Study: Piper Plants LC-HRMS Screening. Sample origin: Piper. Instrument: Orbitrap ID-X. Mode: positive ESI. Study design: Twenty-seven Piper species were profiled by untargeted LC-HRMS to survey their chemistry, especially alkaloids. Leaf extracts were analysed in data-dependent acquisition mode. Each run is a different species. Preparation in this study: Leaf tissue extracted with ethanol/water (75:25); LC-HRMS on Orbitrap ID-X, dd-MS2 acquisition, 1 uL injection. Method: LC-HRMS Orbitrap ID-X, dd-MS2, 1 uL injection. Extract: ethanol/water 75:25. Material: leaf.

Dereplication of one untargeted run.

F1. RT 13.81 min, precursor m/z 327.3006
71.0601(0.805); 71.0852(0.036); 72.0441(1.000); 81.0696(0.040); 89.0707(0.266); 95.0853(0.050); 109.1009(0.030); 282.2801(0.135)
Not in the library, but it fragments like Ornithine-C16:0 (CCCCCCCCCCCCCCCC(=O)NC(CCCN)C(=O)O) offset by -44.0262 = -C2H4O. (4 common, 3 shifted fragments) Ion C19H39N2O2+, neutral C19H38N2O2. The link is tentative.
Peak formulas, by exact mass: 109.1009 C8H13+; 95.0853 C7H11+; 89.0707 C3H9N2O+; 81.0696 C6H9+; 72.0441 C3H6NO+; 71.0601 C3H7N2+

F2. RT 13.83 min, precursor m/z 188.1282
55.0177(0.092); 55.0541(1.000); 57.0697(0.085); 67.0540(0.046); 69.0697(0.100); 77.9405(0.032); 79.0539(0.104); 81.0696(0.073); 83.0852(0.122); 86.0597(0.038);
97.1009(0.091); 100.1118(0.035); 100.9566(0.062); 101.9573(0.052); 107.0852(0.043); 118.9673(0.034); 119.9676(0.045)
Composition C9H18NO3+; not identified further.
Peak formulas, by exact mass: 107.0852 C8H11+ (loss of CH7NO3); 97.1009 C7H13+ (loss of C2H5NO3); 83.0852 C6H11+; 81.0696 C6H9+; 79.0539 C6H7+; 69.0697 C5H9+; 67.0540 C5H7+; 57.0697 C4H9+; 55.0541 C4H7+; 55.0177 C3H3O+

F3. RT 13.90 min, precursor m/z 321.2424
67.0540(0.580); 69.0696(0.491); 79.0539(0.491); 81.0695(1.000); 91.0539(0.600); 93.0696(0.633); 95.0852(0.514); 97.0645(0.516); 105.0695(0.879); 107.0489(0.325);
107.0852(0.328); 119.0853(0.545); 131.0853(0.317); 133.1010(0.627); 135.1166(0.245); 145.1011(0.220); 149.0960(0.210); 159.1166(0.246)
C20H33O3+; most likely C20H32O3 as [M+H]+. No structure assigned.
Peak formulas, by exact mass: 159.1166 C12H15+; 149.0960 C10H13O+; 145.1011 C11H13+; 135.1166 C10H15+; 133.1010 C10H13+; 131.0853 C10H11+; 119.0853 C9H11+; 107.0852 C8H11+; 107.0489 C7H7O+; 105.0695 C8H9+; 97.0645 C6H9O+; 95.0852 C7H11+; 93.0696 C7H9+; 91.0539 C7H7+; 81.0695 C6H9+; 79.0539 C6H7+; 69.0696 C5H9+; 67.0540 C5H7+

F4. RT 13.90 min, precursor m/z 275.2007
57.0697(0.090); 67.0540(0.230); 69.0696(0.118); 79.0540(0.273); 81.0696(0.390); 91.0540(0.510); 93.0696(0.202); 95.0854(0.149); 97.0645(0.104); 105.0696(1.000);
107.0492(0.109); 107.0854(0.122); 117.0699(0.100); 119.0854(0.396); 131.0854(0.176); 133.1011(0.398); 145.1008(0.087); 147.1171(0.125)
Composition C18H27O2+; not identified further. Likely class: Fatty Acyls.
Peak formulas, by exact mass: 147.1171 C11H15+; 145.1008 C11H13+; 133.1011 C10H13+; 131.0854 C10H11+; 119.0854 C9H11+; 117.0699 C9H9+; 107.0854 C8H11+; 107.0492 C7H7O+; 105.0696 C8H9+; 97.0645 C6H9O+; 95.0854 C7H11+; 93.0696 C7H9+; 91.0540 C7H7+; 81.0696 C6H9+; 79.0540 C6H7+; 69.0696 C5H9+; 67.0540 C5H7+; 57.0697 C4H9+

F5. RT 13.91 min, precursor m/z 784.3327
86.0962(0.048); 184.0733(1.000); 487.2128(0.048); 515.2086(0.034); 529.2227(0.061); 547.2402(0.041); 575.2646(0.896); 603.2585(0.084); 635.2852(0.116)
No confident match or formula.

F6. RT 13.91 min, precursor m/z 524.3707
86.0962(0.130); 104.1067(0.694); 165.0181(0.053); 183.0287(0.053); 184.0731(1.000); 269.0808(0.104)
Level 3: LPC 18:0 | C26H54NO7P | [M+H]+. Branching and the place of the chain on the backbone are not determined.
Peak formulas, by exact mass: 184.0731 C5H15NO4P+; 165.0181 C8H5O4+; 104.1067 C5H14NO+; 86.0962 C5H12N+

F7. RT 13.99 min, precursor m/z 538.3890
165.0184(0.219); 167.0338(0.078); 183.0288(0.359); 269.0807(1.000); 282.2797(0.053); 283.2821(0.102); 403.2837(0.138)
Unassigned.

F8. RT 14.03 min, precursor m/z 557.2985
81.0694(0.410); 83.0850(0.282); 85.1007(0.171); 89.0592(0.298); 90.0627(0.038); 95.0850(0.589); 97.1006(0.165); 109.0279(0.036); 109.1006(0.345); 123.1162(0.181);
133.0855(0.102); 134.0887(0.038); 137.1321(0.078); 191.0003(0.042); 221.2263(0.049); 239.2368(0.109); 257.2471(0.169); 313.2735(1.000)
C25H49O11S+; most likely C25H48O11S as [M+H]+. No structure assigned.
Peak formulas, by exact mass: 313.2735 C19H37O3+; 257.2471 C16H33O2+; 239.2368 C16H31O+; 221.2263 C16H29+; 191.0003 C6H7O5S+; 137.1321 C10H17+; 133.0855 C6H13O3+; 123.1162 C9H15+; 109.1006 C8H13+; 97.1006 C7H13+; 95.0850 C7H11+; 89.0592 C4H9O2+; 85.1007 C6H13+; 83.0850 C6H11+; 81.0694 C6H9+

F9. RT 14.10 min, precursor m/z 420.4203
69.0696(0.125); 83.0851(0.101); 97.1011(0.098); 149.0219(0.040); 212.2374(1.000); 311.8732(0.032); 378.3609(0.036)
C28H54NO+; most likely C28H53NO as [M+H]+. No structure assigned.
Peak formulas, by exact mass: 212.2374 C14H30N+; 97.1011 C7H13+; 83.0851 C6H11+; 69.0696 C5H9+

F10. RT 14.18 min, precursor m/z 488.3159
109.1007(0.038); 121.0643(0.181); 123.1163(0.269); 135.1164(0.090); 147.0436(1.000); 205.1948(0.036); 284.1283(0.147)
C32H42NO3+; most likely C32H41NO3 as [M+H]+. No structure assigned.
Ranked candidates for C32H41NO3 [M+H]+: CC(C)=CCCC(C)=CCCC(C)=CCOc1ccc(CCNC(=O)C=Cc2ccc(O)cc2)cc1 (in silico) 0.13; CC(C)=CCCC(C)=CCCC(C)=CCOc1ccc(C=CC(=O)NCCc2ccc(O)cc2)cc1 (in silico) 0.04; not listed 0.83
Peak formulas, by exact mass: 284.1283 C17H18NO3+; 147.0436 C9H7O2+; 135.1164 C10H15+; 123.1163 C9H15+; 121.0643 C8H9O+

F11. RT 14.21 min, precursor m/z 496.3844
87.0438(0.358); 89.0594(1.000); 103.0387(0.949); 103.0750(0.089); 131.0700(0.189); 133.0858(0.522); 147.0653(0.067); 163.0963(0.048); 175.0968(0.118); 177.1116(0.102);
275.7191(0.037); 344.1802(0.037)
C25H54NO8+; most likely C25H50O8 as [M+NH4]+. No structure assigned. Likely class: Carboxylic acids and derivatives.
Ranked candidates for C25H50O8 [M+NH4]+: CCCCCCCCCCCCCOCCOCCOCCOCCOCCOCC(=O)O 0.07; CCCCCCCCCCCCCOC(=O)COCCOCCOCCOCCOCCO (in silico) 0.03; not listed 0.90
Peak formulas, by exact mass: 177.1116 C8H17O4+; 175.0968 C8H15O4+; 163.0963 C7H15O4+; 147.0653 C6H11O4+; 133.0858 C6H13O3+; 131.0700 C6H11O3+; 103.0750 C5H11O2+; 103.0387 C4H7O3+; 89.0594 C4H9O2+; 87.0438 C4H7O2+

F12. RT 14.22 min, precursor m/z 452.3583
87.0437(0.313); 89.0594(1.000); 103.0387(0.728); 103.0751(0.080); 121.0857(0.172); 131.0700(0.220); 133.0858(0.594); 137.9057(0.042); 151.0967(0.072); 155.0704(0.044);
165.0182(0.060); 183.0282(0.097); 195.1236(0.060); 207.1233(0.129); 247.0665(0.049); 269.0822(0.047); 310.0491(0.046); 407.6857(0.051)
C23H50NO7+; most likely C23H46O7 as [M+NH4]+. No structure assigned.
Ranked candidates for C23H46O7 [M+NH4]+: C=CCCCCCCCCCOCCOCCOCCOCCOCCOCCO 0.11; CCCCCCCCCCCCC(=O)OCCOCCOCCOCCOCCO (in silico) 0.05; not listed 0.84
Peak formulas, by exact mass: 207.1233 C9H19O5+; 155.0704 C8H11O3+; 151.0967 C6H15O4+; 133.0858 C6H13O3+; 131.0700 C6H11O3+; 121.0857 C5H13O3+; 103.0751 C5H11O2+; 103.0387 C4H7O3+; 89.0594 C4H9O2+; 87.0437 C4H7O2+
